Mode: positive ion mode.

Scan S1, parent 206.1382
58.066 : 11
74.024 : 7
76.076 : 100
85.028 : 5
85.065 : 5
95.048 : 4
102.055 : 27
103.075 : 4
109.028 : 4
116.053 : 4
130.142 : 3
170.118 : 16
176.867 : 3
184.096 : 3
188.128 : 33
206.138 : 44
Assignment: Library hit: Dexpanthenol; C9H19NO4; [M+H]+; CC(C)(CO)C(O)C(=O)NCCCO. Observed at 32 s.
Assigned peaks: m/z 206.138 C9H20NO4+ precursor; m/z 188.128 C9H18NO3+ (H2O lost); m/z 170.118 C9H16NO2+ (2 H2O lost); m/z 103.075 C5H11O2+ (piece *C(O)C(C)(C)CO); m/z 102.055 C4H8NO2+ (piece *C(=O)NCCCO); m/z 95.048 C6H7O+; m/z 85.065 C5H9O+; m/z 76.076 C3H10NO+; m/z 74.024 C2H4NO2+; m/z 58.066 C3H8N+

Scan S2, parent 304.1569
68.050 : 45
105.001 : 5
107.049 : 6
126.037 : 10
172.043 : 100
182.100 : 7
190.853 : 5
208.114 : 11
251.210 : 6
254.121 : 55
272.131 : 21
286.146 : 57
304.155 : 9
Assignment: Best formula C14H25NO4S as [M+H]+; not identified further. Observed at 165 s.
Assigned peaks: m/z 304.155 C14H26NO4S+ precursor; m/z 286.146 C14H24NO3S+ (H2O lost); m/z 272.131 C13H22NO3S+ (CH4O lost); m/z 254.121 C13H20NO2S+ (CH6O2 lost); m/z 208.114 C12H18NS+ (C2H8O4 lost); m/z 182.100 C10H16NS+; m/z 172.043 C7H10NO2S+; m/z 126.037 C6H8NS+; m/z 107.049 C7H7O+; m/z 105.001 C3H5O2S+; m/z 68.050 C4H6N+

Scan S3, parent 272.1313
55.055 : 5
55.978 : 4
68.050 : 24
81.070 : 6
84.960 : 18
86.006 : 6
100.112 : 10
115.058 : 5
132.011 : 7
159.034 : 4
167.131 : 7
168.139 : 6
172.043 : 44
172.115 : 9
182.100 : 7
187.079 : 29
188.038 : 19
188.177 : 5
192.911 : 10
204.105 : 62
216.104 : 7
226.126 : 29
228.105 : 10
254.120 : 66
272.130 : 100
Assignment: The ion is C13H22NO3S+. Observed at 190 s.
Assigned peaks: m/z 272.130 C13H22NO3S+ precursor; m/z 254.120 C13H20NO2S+ (H2O lost); m/z 228.105 C11H18NO2S+ (C2H4O lost); m/z 226.126 C12H20NOS+ (CH2O2 lost); m/z 216.104 C10H18NO2S+ (C3H4O lost); m/z 204.105 C9H18NO2S+ (C4H4O lost); m/z 188.038 C7H10NO3S+ (C6H12 lost); m/z 187.079 C9H15O2S+ (C4H7NO lost); m/z 182.100 C10H16NS+ (C3H6O3 lost); m/z 172.115 C9H18NS+; m/z 172.043 C7H10NO2S+; m/z 168.139 C10H18NO+; m/z 132.011 C4H6NO2S+; m/z 115.058 C6H11S+; m/z 100.112 C6H14N+; m/z 86.006 C3H4NS+; m/z 81.070 C6H9+; m/z 68.050 C4H6N+; m/z 55.055 C4H7+

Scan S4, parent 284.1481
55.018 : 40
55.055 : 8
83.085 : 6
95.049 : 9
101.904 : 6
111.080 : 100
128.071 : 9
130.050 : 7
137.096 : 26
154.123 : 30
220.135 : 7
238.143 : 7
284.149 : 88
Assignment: Best ion formula, uncertain: C14H22NO5+. Observed at 242 s.
Assigned peaks: m/z 284.149 C14H22NO5+ precursor; m/z 238.143 C13H20NO3+ (CH2O2 lost); m/z 154.123 C9H16NO+; m/z 137.096 C9H13O+; m/z 130.050 C5H8NO3+; m/z 128.071 C6H10NO2+; m/z 111.080 C7H11O+; m/z 95.049 C6H7O+; m/z 83.085 C6H11+; m/z 55.055 C4H7+; m/z 55.018 C3H3O+

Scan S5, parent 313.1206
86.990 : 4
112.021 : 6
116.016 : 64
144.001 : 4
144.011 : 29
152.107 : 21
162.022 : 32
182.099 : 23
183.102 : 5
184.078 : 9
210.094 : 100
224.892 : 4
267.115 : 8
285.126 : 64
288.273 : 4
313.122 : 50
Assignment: Best formula C14H20N2O4S as [M+H]+; not identified further. Observed at 261 s.
Assigned peaks: m/z 313.122 C14H21N2O4S+ precursor; m/z 285.126 C13H21N2O3S+ (CO lost); m/z 267.115 C13H19N2O2S+ (CH2O2 lost); m/z 210.094 C11H16NOS+; m/z 184.078 C9H14NOS+; m/z 182.099 C10H16NS+; m/z 162.022 C5H8NO3S+; m/z 152.107 C9H14NO+; m/z 144.011 C5H6NO2S+; m/z 116.016 C4H6NOS+; m/z 112.021 C5H6NS+; m/z 86.990 C3H3OS+

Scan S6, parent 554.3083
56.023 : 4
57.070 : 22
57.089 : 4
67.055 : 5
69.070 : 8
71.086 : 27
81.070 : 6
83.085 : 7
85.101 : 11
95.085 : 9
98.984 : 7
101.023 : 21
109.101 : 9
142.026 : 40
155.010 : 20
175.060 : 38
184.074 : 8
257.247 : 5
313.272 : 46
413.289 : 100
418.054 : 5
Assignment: The ion is C25H49NO10P+. Observed at 381 s.
Assigned peaks: m/z 413.289 C23H41O6+; m/z 257.247 C16H33O2+; m/z 184.074 C5H15NO4P+; m/z 175.060 C7H11O5+; m/z 155.010 C3H8O5P+; m/z 142.026 C2H9NO4P+; m/z 109.101 C8H13+; m/z 101.023 C4H5O3+; m/z 98.984 H4O4P+; m/z 95.085 C7H11+; m/z 85.101 C6H13+; m/z 83.085 C6H11+; m/z 81.070 C6H9+; m/z 71.086 C5H11+; m/z 69.070 C5H9+; m/z 67.055 C5H7+; m/z 57.070 C4H9+

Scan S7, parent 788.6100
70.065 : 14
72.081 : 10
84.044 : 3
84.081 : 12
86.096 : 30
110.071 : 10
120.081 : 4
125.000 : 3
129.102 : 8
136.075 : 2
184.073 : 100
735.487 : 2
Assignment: Ion C44H87NO8P+, likely [M+H]+ of C44H86NO8P; structure open. Observed at 403 s.
Assigned peaks: m/z 184.073 C5H15NO4P+; m/z 86.096 C5H12N+; m/z 84.081 C5H10N+; m/z 72.081 C4H10N+; m/z 70.065 C4H8N+

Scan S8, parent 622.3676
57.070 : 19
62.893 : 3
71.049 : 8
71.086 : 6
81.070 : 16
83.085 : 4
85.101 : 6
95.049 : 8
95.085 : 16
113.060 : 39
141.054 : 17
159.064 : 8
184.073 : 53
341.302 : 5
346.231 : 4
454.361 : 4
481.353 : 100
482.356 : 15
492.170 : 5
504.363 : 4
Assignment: The ion is C30H57NO10P+. Class: Glycerophospholipids. Observed at 448 s.
Assigned peaks: m/z 481.353 C28H49O6+; m/z 184.073 C5H15NO4P+; m/z 159.064 C7H11O4+; m/z 141.054 C7H9O3+; m/z 113.060 C6H9O2+; m/z 95.085 C7H11+; m/z 95.049 C6H7O+; m/z 85.101 C6H13+; m/z 83.085 C6H11+; m/z 81.070 C6H9+; m/z 71.086 C5H11+; m/z 71.049 C4H7O+; m/z 57.070 C4H9+

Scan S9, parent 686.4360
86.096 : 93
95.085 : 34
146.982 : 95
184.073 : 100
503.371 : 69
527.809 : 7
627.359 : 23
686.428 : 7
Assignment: The ion is C34H66NNaO9P+. Observed at 462 s.
Assigned peaks: m/z 686.428 C34H66NNaO9P+ precursor; m/z 146.982 C2H5NaO4P+; m/z 95.085 C7H11+; m/z 86.096 C5H12N+

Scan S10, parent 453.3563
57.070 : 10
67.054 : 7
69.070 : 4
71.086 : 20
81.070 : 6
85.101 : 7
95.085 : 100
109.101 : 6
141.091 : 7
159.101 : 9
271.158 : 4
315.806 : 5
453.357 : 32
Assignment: Best ion formula, uncertain: C27H49O5+. Observed at 523 s.
Assigned peaks: m/z 453.357 C27H49O5+ precursor; m/z 159.101 C8H15O3+; m/z 141.091 C8H13O2+; m/z 109.101 C8H13+; m/z 95.085 C7H11+; m/z 85.101 C6H13+; m/z 81.070 C6H9+; m/z 71.086 C5H11+; m/z 67.054 C5H7+; m/z 57.070 C4H9+

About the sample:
Species: Mus musculus
Acquired on: Q Exactive
Preparation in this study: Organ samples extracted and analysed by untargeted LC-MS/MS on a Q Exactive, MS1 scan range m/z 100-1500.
Material: thymus
Sex: female
Data set: ABX 3D Mouse Plates 22-28
